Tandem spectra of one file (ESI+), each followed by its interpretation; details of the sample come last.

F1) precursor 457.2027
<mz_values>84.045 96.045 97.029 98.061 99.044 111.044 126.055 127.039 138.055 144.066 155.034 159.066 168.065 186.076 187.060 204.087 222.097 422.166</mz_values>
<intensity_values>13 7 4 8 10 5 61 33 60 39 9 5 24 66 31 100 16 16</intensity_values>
C17H33N2O12+; most likely C17H29NO12 as [M+NH4]+. No structure assigned. Estimated probability 0.93. RT = 1.9 min.
Peak assignments: 84.045 = C4H6NO+; 96.045 = C5H6NO+; 97.029 = C5H5O2+; 98.061 = C5H8NO+; 99.044 = C5H7O2+; 111.044 = C6H7O2+; 126.055 = C6H8NO2+; 127.039 = C6H7O3+; 138.055 = C7H8NO2+; 144.066 = C6H10NO3+; 155.034 = C7H7O4+; 159.066 = C7H11O4+; 168.065 = C8H10NO3+; 186.076 = C8H12NO4+; 187.060 = C8H11O5+; 204.087 = C8H14NO5+; 222.097 = C8H16NO6+; 422.166 = C17H28NO11+ (H2O + NH3 lost)

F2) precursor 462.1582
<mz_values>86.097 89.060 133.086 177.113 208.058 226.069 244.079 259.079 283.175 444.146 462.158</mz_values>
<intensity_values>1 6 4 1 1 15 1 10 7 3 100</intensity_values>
C17H29NNaO12+; most likely C17H29NO12 as [M+Na]+. No structure assigned. Estimated probability 0.99. RT = 1.9 min.
Peak assignments: 86.097 = C5H12N+; 89.060 = C4H9O2+; 177.113 = C8H17O4+; 208.058 = C8H11NNaO4+; 226.069 = C8H13NNaO5+; 244.079 = C8H15NNaO6+; 259.079 = C9H16NaO7+; 283.175 = C12H27O7+ (C5H2NNaO5 lost); 462.158 = C17H29NNaO12+ (precursor)

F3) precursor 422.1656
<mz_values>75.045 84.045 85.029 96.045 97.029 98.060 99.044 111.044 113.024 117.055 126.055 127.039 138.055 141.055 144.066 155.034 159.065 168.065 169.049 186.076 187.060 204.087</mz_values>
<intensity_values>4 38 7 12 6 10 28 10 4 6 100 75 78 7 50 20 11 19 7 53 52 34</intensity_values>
Composition C17H28NO11+; not identified further. Estimated probability 1.00. RT = 2.0 min.
Peak assignments: 75.045 = C3H7O2+; 84.045 = C4H6NO+; 85.029 = C4H5O2+; 96.045 = C5H6NO+; 97.029 = C5H5O2+; 98.060 = C5H8NO+; 99.044 = C5H7O2+; 111.044 = C6H7O2+; 113.024 = C5H5O3+; 117.055 = C5H9O3+; 126.055 = C6H8NO2+; 127.039 = C6H7O3+; 138.055 = C7H8NO2+; 141.055 = C7H9O3+; 144.066 = C6H10NO3+; 155.034 = C7H7O4+; 159.065 = C7H11O4+; 168.065 = C8H10NO3+; 169.049 = C8H9O4+; 186.076 = C8H12NO4+; 187.060 = C8H11O5+; 204.087 = C8H14NO5+

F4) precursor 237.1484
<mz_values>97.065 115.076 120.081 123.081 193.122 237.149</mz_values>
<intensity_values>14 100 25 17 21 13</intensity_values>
The ion is best explained as C14H21O3+. RT = 2.0 min.
Peak assignments: 97.065 = C6H9O+ (C8H12O2 lost); 115.076 = C6H11O2+ (C8H10O lost); 193.122 = C12H17O2+ (C2H4O lost); 237.149 = C14H21O3+ (precursor)

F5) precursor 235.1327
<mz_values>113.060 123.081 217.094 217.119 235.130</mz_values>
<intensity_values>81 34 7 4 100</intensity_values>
Unknown. RT = 2.0 min

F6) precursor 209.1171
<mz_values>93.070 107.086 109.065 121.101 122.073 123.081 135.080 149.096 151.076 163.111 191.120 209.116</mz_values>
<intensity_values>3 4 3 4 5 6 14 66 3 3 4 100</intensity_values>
Composition C12H17O3+; not identified further. Estimated probability 1.00. RT = 2.0 min.
Peak assignments: 93.070 = C7H9+ (C5H8O3 lost); 107.086 = C8H11+ (C4H6O3 lost); 109.065 = C7H9O+ (C5H8O2 lost); 151.076 = C9H11O2+ (C3H6O lost); 163.111 = C11H15O+ (CH2O2 lost); 209.116 = C12H17O3+ (precursor)

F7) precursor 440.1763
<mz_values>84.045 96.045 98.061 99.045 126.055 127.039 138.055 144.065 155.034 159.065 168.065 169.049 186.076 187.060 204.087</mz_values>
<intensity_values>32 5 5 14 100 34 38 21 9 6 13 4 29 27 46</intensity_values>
C17H30NO12+; most likely C17H29NO12 as [M+H]+. No structure assigned. Estimated probability 0.97. RT = 2.0 min.
Peak assignments: 84.045 = C4H6NO+; 96.045 = C5H6NO+; 98.061 = C5H8NO+; 99.045 = C5H7O2+; 126.055 = C6H8NO2+; 127.039 = C6H7O3+; 138.055 = C7H8NO2+; 144.065 = C6H10NO3+; 155.034 = C7H7O4+; 159.065 = C7H11O4+; 168.065 = C8H10NO3+; 169.049 = C8H9O4+; 186.076 = C8H12NO4+; 187.060 = C8H11O5+; 204.087 = C8H14NO5+

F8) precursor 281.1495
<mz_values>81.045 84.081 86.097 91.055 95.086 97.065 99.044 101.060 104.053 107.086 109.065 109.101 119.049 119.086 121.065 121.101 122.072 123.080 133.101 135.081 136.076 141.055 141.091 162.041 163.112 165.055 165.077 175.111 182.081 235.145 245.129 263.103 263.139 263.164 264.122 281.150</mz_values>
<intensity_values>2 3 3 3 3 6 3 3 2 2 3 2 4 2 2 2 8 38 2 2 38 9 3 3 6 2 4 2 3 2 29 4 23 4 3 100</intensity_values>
Composition C14H21N2O4+; not identified further. Estimated probability 1.00. RT = 2.0 min.
Peak assignments: 81.045 = C4H5N2+; 84.081 = C5H10N+ (C9H11NO4 lost); 86.097 = C5H12N+ (C9H9NO4 lost); 91.055 = C7H7+ (C7H14N2O4 lost); 95.086 = C7H11+ (C7H10N2O4 lost); 97.065 = C6H9O+ (C8H12N2O3 lost); 99.044 = C5H7O2+ (C9H14N2O2 lost); 101.060 = C5H9O2+ (C9H12N2O2 lost); 107.086 = C8H11+ (C6H10N2O4 lost); 109.065 = C7H9O+ (C7H12N2O3 lost); 109.101 = C8H13+ (C6H8N2O4 lost); 119.049 = C8H7O+ (C6H14N2O3 lost); 119.086 = C9H11+ (C5H10N2O4 lost); 121.065 = C8H9O+ (C6H12N2O3 lost); 136.076 = C8H10NO+ (C6H11NO3 lost); 141.055 = C7H9O3+ (C7H12N2O lost); 141.091 = C8H13O2+ (C6H8N2O2 lost); 163.112 = C11H15O+ (C3H6N2O3 lost); 165.055 = C9H9O3+ (C5H12N2O lost); 175.111 = C12H15O+ (C2H6N2O3 lost); 182.081 = C9H12NO3+ (C5H9NO lost); 235.145 = C13H19N2O2+ (CH2O2 lost); 245.129 = C14H17N2O2+ (2 H2O lost); 263.139 = C14H19N2O3+ (H2O lost); 281.150 = C14H21N2O4+ (precursor)

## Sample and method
Source given for the study: environmental samples
Instrument: Q Exactive
Extract: PPL solid-phase extraction
Material: seawater dissolved organic matter
Dataset: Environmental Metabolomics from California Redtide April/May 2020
